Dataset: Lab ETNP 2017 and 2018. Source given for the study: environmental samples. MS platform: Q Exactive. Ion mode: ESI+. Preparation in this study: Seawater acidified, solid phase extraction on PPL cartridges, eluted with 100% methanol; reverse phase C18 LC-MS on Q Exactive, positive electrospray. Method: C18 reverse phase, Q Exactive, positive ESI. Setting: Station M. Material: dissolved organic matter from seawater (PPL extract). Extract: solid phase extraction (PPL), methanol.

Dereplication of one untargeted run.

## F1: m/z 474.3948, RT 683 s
LARGE (above 50% of base peak): m/z 81.0701 [C6H9+], 93.0700 [C7H9+], 95.0856 [C7H11+], 107.0857 [C8H11+], 109.1013 [C8H13+], 121.1013 [C9H13+], 135.1169 [C10H15+], 149.1328 [C11H17+]
MEDIUM (15-50%): m/z 133.1013 [C10H13+], 163.1483 [C12H19+]
Call: Ion formula C30H52NO3+; adduct and structure open. Likely class: Prenol lipids.

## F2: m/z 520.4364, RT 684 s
LARGE (above 50% of base peak): m/z 81.0701 [C6H9+], 93.0700 [C7H9+], 95.0857 [C7H11+], 105.0700 [C8H9+], 107.0857 [C8H11+], 119.0856 [C9H11+], 121.1014 [C9H13+], 145.1015 [C11H13+], 159.1170 [C12H15+], 161.1327 [C12H17+]
Call: Ion formula probably C32H58NO4+.

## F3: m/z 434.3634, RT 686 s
LARGE (above 50% of base peak): m/z 130.1592 [C8H20N+], 221.1540 [C14H21O2+], 350.3059 [C22H40NO2+ (C5H8O lost)]
MEDIUM (15-50%): m/z 434.3632 [C27H48NO3+ precursor]
SMALL (below 15%): m/z 85.0651, 95.0493, 95.0857, 105.0701, 147.1168, 305.2104
Call: Likely formula C27H47NO3 ([M+H]+, ion C27H48NO3+).

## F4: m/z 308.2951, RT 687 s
LARGE (above 50% of base peak): m/z 308.2953 [C20H38NO+ precursor]
MEDIUM (15-50%): m/z 114.0915 [C6H12NO+], 128.1071 [C7H14NO+]
SMALL (below 15%): m/z 81.0701 [C6H9+], 83.0858 [C6H11+], 95.0856 [C7H11+], 109.1013 [C8H13+], 142.1229 [C8H16NO+], 156.1385 [C9H18NO+], 170.1542 [C10H20NO+]
Call: Likely formula C20H37NO ([M+H]+, ion C20H38NO+). Likely class: Fatty Acyls.

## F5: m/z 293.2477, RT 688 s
LARGE (above 50% of base peak): m/z 81.0701 [C6H9+], 95.0856 [C7H11+], 109.1013 [C8H13+]
MEDIUM (15-50%): m/z 123.1169 [C9H15+], 137.1326 [C10H17+], 293.2480 [C19H33O2+ precursor]
SMALL (below 15%): m/z 93.0700 [C7H9+], 121.1014 [C9H13+], 173.1327, 243.2110 [C18H27+ (CH6O2 lost)]
Call: Likely formula C19H32O2 ([M+H]+, ion C19H33O2+). Likely class: Fatty Acyls.

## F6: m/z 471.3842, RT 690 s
LARGE (above 50% of base peak): m/z 81.0701 [C6H9+], 93.0700 [C7H9+], 95.0857 [C7H11+], 107.0856 [C8H11+], 119.0858 [C9H11+], 121.1014 [C9H13+], 133.1013 [C10H13+], 147.1172 [C11H15+], 159.1172 [C12H15+], 161.1329 [C12H17+]
Call: Likely formula C31H50O3 ([M+H]+, ion C31H51O3+).

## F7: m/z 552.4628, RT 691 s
LARGE (above 50% of base peak): m/z 81.0701 [C6H9+], 93.0700 [C7H9+], 95.0856 [C7H11+], 107.0857 [C8H11+], 119.0857 [C9H11+], 121.1013 [C9H13+], 133.1013 [C10H13+], 159.1171 [C12H15+], 161.1327 [C12H17+], 175.1484 [C13H19+]
Call: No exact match. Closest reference: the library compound, CCC1C(O)C2C(CC(O)C3(C)C(C(C)CC(C)C(=O)O)CCC23)C2(C)CCC(O)CC12 ([M+NH4]+ 468.3684), shifted by +84.0939 (+C6H12). (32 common, 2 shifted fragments) So [M+NH4]+ of C33H58O5. The link is tentative.

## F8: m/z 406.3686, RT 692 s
LARGE (above 50% of base peak): m/z 130.1592 [C8H20N+]
MEDIUM (15-50%): m/z 87.0442 [C4H7O2+], 406.3685 [C26H48NO2+ precursor]
SMALL (below 15%): m/z 81.0700, 99.0805, 151.1124, 277.2160, 282.2433 [C17H32NO2+], 283.2637, 308.2953 [C20H38NO+ (C6H10O lost)]
Call: Likely formula C26H47NO2 ([M+H]+, ion C26H48NO2+).
Candidates for C26H47NO2 [M+H]+, with the chance of each: CCCCCC=CC=CC(=O)CCCCCCCC(=O)N(CCCC)CCCC (in silico) (0.10) | something else (0.90)

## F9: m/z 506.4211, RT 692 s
LARGE (above 50% of base peak): m/z 81.0701 [C6H9+], 93.0700 [C7H9+], 95.0857 [C7H11+], 107.0857 [C8H11+], 109.1013 [C8H13+], 121.1013 [C9H13+], 133.1014 [C10H13+], 135.1168 [C10H15+], 147.1170 [C11H15+], 149.1328 [C11H17+]
Call: Ion formula C31H56NO4+; adduct and structure open.

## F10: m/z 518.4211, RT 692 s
LARGE (above 50% of base peak): m/z 81.0701 [C6H9+], 93.0700 [C7H9+], 95.0857 [C7H11+], 107.0857 [C8H11+], 121.1012 [C9H13+], 159.1171 [C12H15+], 161.1327 [C12H17+]
MEDIUM (15-50%): m/z 105.0700 [C8H9+], 133.1013 [C10H13+], 147.1171 [C11H15+]
Call: Ion formula C32H56NO4+; adduct and structure open.

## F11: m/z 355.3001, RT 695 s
LARGE (above 50% of base peak): m/z 121.1013 [C9H13+], 161.1326 [C12H17+], 355.2999 [C25H39O+ precursor]
MEDIUM (15-50%): m/z 95.0856 [C7H11+], 107.0856 [C8H11+], 119.0856 [C9H11+], 133.1013 [C10H13+], 147.1169 [C11H15+], 159.1170 [C12H15+], 229.1953 [C17H25+]
Call: Ion formula C25H39O+; adduct and structure open.

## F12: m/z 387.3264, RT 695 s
LARGE (above 50% of base peak): m/z 81.0702 [C6H9+], 93.0700 [C7H9+], 95.0857 [C7H11+], 107.0857 [C8H11+], 109.1013 [C8H13+], 121.1013 [C9H13+], 147.1170 [C11H15+], 159.1171 [C12H15+], 161.1328 [C12H17+], 355.3002 [C25H39O+ (CH4O lost)]
Call: Ion formula C26H43O2+; adduct and structure open.

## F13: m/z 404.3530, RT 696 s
LARGE (above 50% of base peak): m/z 161.1327 [C12H17+]
MEDIUM (15-50%): m/z 81.0701 [C6H9+], 93.0700 [C7H9+], 95.0856 [C7H11+], 105.0700 [C8H9+], 107.0857 [C8H11+], 119.0857 [C9H11+], 121.1013 [C9H13+], 147.1171 [C11H15+], 159.1171 [C12H15+]
Call: Ion formula C26H46NO2+; adduct and structure open.

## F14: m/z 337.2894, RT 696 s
LARGE (above 50% of base peak): m/z 337.2895 [C25H37+ precursor]
MEDIUM (15-50%): m/z 161.1327 [C12H17+], 215.1799 [C16H23+], 227.1797 [C17H23+], 241.1955 [C18H25+ (C7H12 lost)]
SMALL (below 15%): m/z 81.0701 [C6H9+], 95.0857 [C7H11+], 107.0857 [C8H11+], 121.1013 [C9H13+], 173.1327 [C13H17+]
Call: Ion formula probably C25H37+.

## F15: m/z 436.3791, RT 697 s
LARGE (above 50% of base peak): m/z 161.1326 [C12H17+]
MEDIUM (15-50%): m/z 81.0701 [C6H9+], 93.0700 [C7H9+], 95.0856 [C7H11+], 105.0700 [C8H9+], 107.0856 [C8H11+], 119.0857 [C9H11+], 121.1013 [C9H13+], 147.1169 [C11H15+], 159.1170 [C12H15+]
Call: Ion formula C27H50NO3+; adduct and structure open.

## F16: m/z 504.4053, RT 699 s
LARGE (above 50% of base peak): m/z 81.0702 [C6H9+], 95.0856 [C7H11+], 107.0857 [C8H11+], 109.1013 [C8H13+], 115.0755 [C6H11O2+], 119.0858 [C9H11+], 121.1013 [C9H13+], 133.1014 [C10H13+], 159.1171 [C12H15+], 161.1328 [C12H17+]
Call: Ion formula C31H54NO4+; adduct and structure open.

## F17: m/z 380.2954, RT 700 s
LARGE (above 50% of base peak): m/z 91.0544 [C7H7+], 380.2954 [C26H38NO+ precursor]
MEDIUM (15-50%): m/z 120.0809 [C8H10N+], 181.1014 [C14H13+]
SMALL (below 15%): m/z 89.0599, 106.0653 [C7H8N+], 166.0779, 194.1911, 212.2011, 339.1596
Call: Ion formula C26H38NO+; adduct and structure open.

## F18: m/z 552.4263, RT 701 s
LARGE (above 50% of base peak): m/z 81.0701 [C6H9+], 93.0700 [C7H9+], 105.0700 [C8H9+], 107.0856 [C8H11+], 121.1013 [C9H13+], 133.1013 [C10H13+], 159.1170 [C12H15+], 161.1327 [C12H17+]
MEDIUM (15-50%): m/z 95.0856 [C7H11+], 119.0856 [C9H11+]
Call: Ion formula probably C32H58NO6+.

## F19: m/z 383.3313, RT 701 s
LARGE (above 50% of base peak): m/z 109.1014 [C8H13+], 127.1119 [C8H15O+], 135.1170 [C10H15+], 147.1170 [C11H15+], 161.1327 [C12H17+], 175.1484 [C13H19+], 215.1799 [C16H23+], 365.3211 [C27H41+ (H2O lost)]
MEDIUM (15-50%): m/z 95.0857 [C7H11+], 201.1641 [C15H21+]
Call: Ion formula C27H43O+; adduct and structure open. Likely class: Steroids and steroid derivatives.
Candidates for C27H44O2 [M+H-H2O]+, with the chance of each: 24-oxocholesterol (LMST01010133), CC(C)C(=O)CCC(C)C1CCC2C3CC=C4CC(O)CCC4(C)C3CCC12C (0.13) | something else (0.87)

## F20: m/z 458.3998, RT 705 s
LARGE (above 50% of base peak): m/z 81.0701 [C6H9+], 93.0700 [C7H9+], 95.0856 [C7H11+], 105.0700 [C8H9+], 107.0856 [C8H11+], 109.1013 [C8H13+], 119.0857 [C9H11+], 121.1013 [C9H13+], 161.1327 [C12H17+], 163.1483 [C12H19+]
Call: Likely formula C30H48O2 ([M+NH4]+, ion C30H52NO2+). Likely class: Prenol lipids.

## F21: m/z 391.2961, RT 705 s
LARGE (above 50% of base peak): m/z 156.1386 [C9H18NO+]
MEDIUM (15-50%): m/z 149.0236 [C8H5O3+]
SMALL (below 15%): m/z 100.0759 [C5H10NO+], 118.0864, 167.0343, 391.2941 [C23H39N2O3+ precursor]
Call: Ion formula probably C23H39N2O3+.
Candidates for C23H38N2O3 [M+H]+, with the chance of each: COc1cc(CN2CCCC2(C)C)ccc1OCC(O)CN1CCCCCC1 (0.09) | COc1cc(CNC2CCCCC2)ccc1OCC(O)CN1CCCCCC1 (0.04) | something else (0.87)

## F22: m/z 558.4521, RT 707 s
LARGE (above 50% of base peak): m/z 81.0701 [C6H9+], 93.0700 [C7H9+], 95.0856 [C7H11+], 105.0701 [C8H9+], 107.0857 [C8H11+], 109.1013 [C8H13+], 119.0858 [C9H11+], 121.1013 [C9H13+], 133.1012 [C10H13+], 135.1168 [C10H15+]
Call: Likely formula C35H56O4 ([M+NH4]+, ion C35H60NO4+).

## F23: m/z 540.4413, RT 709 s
LARGE (above 50% of base peak): m/z 81.0701 [C6H9+], 93.0700 [C7H9+], 95.0856 [C7H11+], 105.0700 [C8H9+], 107.0857 [C8H11+], 109.1013 [C8H13+], 119.0857 [C9H11+], 121.1013 [C9H13+], 133.1013 [C10H13+], 147.1170 [C11H15+]
Call: Ion formula C35H58NO3+; adduct and structure open. This ion alone may not settle the call.

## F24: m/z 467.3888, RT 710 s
LARGE (above 50% of base peak): m/z 81.0701 [C6H9+], 93.0700 [C7H9+], 95.0856 [C7H11+], 107.0857 [C8H11+], 109.1014 [C8H13+], 119.0857 [C9H11+], 121.1013 [C9H13+], 147.1170 [C11H15+], 159.1171 [C12H15+], 161.1327 [C12H17+]
Call: Ion formula C32H51O2+; adduct and structure open.

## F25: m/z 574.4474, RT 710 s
LARGE (above 50% of base peak): m/z 81.0701 [C6H9+], 93.0700 [C7H9+], 95.0857 [C7H11+], 105.0700 [C8H9+], 107.0857 [C8H11+], 121.1013 [C9H13+], 133.1014 [C10H13+]
MEDIUM (15-50%): m/z 119.0858 [C9H11+], 159.1171 [C12H15+], 161.1327 [C12H17+]
Call: Ion formula probably C35H60NO5+.

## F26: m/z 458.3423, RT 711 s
LARGE (above 50% of base peak): m/z 91.0543 [C7H7+]
MEDIUM (15-50%): m/z 181.1013 [C14H13+], 458.3423 [C32H44NO+ precursor]
SMALL (below 15%): m/z 81.0701 [C6H9+], 95.0856 [C7H11+], 106.0653 [C7H8N+], 120.0809 [C8H10N+], 166.0779, 196.1122, 198.1279 [C14H16N+]
Call: Ion formula probably C32H44NO+.

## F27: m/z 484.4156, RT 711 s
LARGE (above 50% of base peak): m/z 81.0702 [C6H9+], 93.0701 [C7H9+], 95.0856 [C7H11+], 107.0856 [C8H11+], 119.0858 [C9H11+], 121.1013 [C9H13+], 145.1014 [C11H13+]
MEDIUM (15-50%): m/z 105.0703 [C8H9+], 109.1014 [C8H13+], 135.1170 [C10H15+]
Call: Ion formula C32H54NO2+; adduct and structure open.

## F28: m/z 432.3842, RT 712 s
LARGE (above 50% of base peak): m/z 93.0700 [C7H9+], 133.1013 [C10H13+], 168.1384 [C10H18NO+]
MEDIUM (15-50%): m/z 110.0966 [C7H12N+], 151.1122 [C10H15O+], 432.3900
SMALL (below 15%): m/z 91.0544 [C7H7+], 143.1067 [C8H15O2+], 150.1281 [C10H16N+], 282.2802 [C18H36NO+]
Call: Likely formula C28H49NO2 ([M+H]+, ion C28H50NO2+).

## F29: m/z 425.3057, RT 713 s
LARGE (above 50% of base peak): m/z 81.0701 [C6H9+], 95.0856 [C7H11+], 167.0705 [C9H11O3+]
MEDIUM (15-50%): m/z 109.1013 [C8H13+], 121.1013 [C9H13+], 123.1169 [C9H15+], 149.1327 [C11H17+]
SMALL (below 15%): m/z 93.0700 [C7H9+], 107.0857 [C8H11+], 135.1169 [C10H15+]
Call: Ion formula C28H41O3+; adduct and structure open. Likely class: Prenol lipids.
Candidates for C28H40O3 [M+H]+, with the chance of each: COC1=CC(=O)C(C)=C(CC=C(C)CCC=C(C)CCC=C(C)CCC=C(C)C)C1=O (0.26) | something else (0.74)

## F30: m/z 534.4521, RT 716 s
LARGE (above 50% of base peak): m/z 81.0701 [C6H9+], 93.0700 [C7H9+], 95.0857 [C7H11+], 107.0856 [C8H11+], 119.0856 [C9H11+], 121.1013 [C9H13+], 133.1014 [C10H13+], 147.1168 [C11H15+], 159.1171 [C12H15+], 161.1325 [C12H17+]
Call: Ion formula probably C33H60NO4+.

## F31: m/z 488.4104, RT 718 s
LARGE (above 50% of base peak): m/z 81.0701 [C6H9+], 93.0700 [C7H9+], 95.0856 [C7H11+], 107.0856 [C8H11+], 109.1013 [C8H13+], 121.1013 [C9H13+], 135.1169 [C10H15+], 149.1327 [C11H17+]
MEDIUM (15-50%): m/z 133.1013 [C10H13+], 163.1482 [C12H19+]
Call: Likely formula C31H50O3 ([M+NH4]+, ion C31H54NO3+). Likely class: Prenol lipids.

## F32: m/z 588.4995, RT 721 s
LARGE (above 50% of base peak): m/z 81.0702 [C6H9+], 93.0700 [C7H9+], 95.0857 [C7H11+], 105.0700 [C8H9+], 107.0856 [C8H11+], 119.0857 [C9H11+], 121.1013 [C9H13+], 147.1171 [C11H15+], 159.1171 [C12H15+], 161.1327 [C12H17+]
Call: Ion formula probably C37H66NO4+.

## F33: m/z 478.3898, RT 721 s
LARGE (above 50% of base peak): m/z 81.0701 [C6H9+], 95.0856 [C7H11+], 107.0856 [C8H11+], 109.1013 [C8H13+], 121.1013 [C9H13+], 149.1327 [C11H17+]
MEDIUM (15-50%): m/z 93.0700 [C7H9+], 119.0857 [C9H11+], 135.1169 [C10H15+], 161.1326 [C12H17+]
Call: Ion formula C29H52NO4+; adduct and structure open.

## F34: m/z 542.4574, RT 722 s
LARGE (above 50% of base peak): m/z 81.0701 [C6H9+], 93.0700 [C7H9+], 95.0856 [C7H11+], 107.0857 [C8H11+], 109.1013 [C8H13+], 121.1013 [C9H13+], 135.1170 [C10H15+], 149.1327 [C11H17+]
MEDIUM (15-50%): m/z 147.1169 [C11H15+], 163.1482 [C12H19+]
Call: Ion formula C35H60NO3+; adduct and structure open. Likely class: Prenol lipids.

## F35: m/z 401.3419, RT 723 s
LARGE (above 50% of base peak): m/z 81.0701 [C6H9+], 95.0857 [C7H11+], 107.0857 [C8H11+], 109.1014 [C8H13+], 121.1013 [C9H13+], 149.1327 [C11H17+], 161.1327 [C12H17+], 217.1956 [C16H25+], 401.3422 [C27H45O2+ precursor]
MEDIUM (15-50%): m/z 135.1171 [C10H15+]
Call: Ion formula C27H45O2+; adduct and structure open.

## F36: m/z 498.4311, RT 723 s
LARGE (above 50% of base peak): m/z 161.1327 [C12H17+], 201.1640 [C15H21+]
MEDIUM (15-50%): m/z 93.0700 [C7H9+], 105.0701 [C8H9+], 110.0965 [C7H12N+], 145.1013 [C11H13+], 159.1171 [C12H15+], 236.2012 [C15H26NO+], 498.4323 [C33H56NO2+ precursor]
SMALL (below 15%): m/z 95.0856 [C7H11+]
Call: Ion formula C33H56NO2+; adduct and structure open.

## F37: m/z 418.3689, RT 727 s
LARGE (above 50% of base peak): m/z 130.1593 [C8H20N+]
MEDIUM (15-50%): m/z 128.1436 [C8H18N+], 165.1278 [C11H17O+], 320.2956 [C21H38NO+ (C6H10O lost)], 418.3687 [C27H48NO2+ precursor]
SMALL (below 15%): m/z 156.1385 [C9H18NO+], 198.1856 [C12H24NO+], 266.2485 [C17H32NO+], 304.2649, 400.3587 [C27H46NO+ (H2O lost)]
Call: Ion formula probably C27H48NO2+.

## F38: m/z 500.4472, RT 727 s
LARGE (above 50% of base peak): m/z 130.1593 [C8H20N+], 500.4473 [C33H58NO2+ precursor]
MEDIUM (15-50%): m/z 226.2171 [C14H28NO+], 238.2171 [C15H28NO+]
SMALL (below 15%): m/z 81.0701 [C6H9+], 93.0701 [C7H9+], 107.0857 [C8H11+], 121.1014 [C9H13+], 156.1385 [C9H18NO+], 212.2010 [C13H26NO+]
Call: Ion formula probably C33H58NO2+.
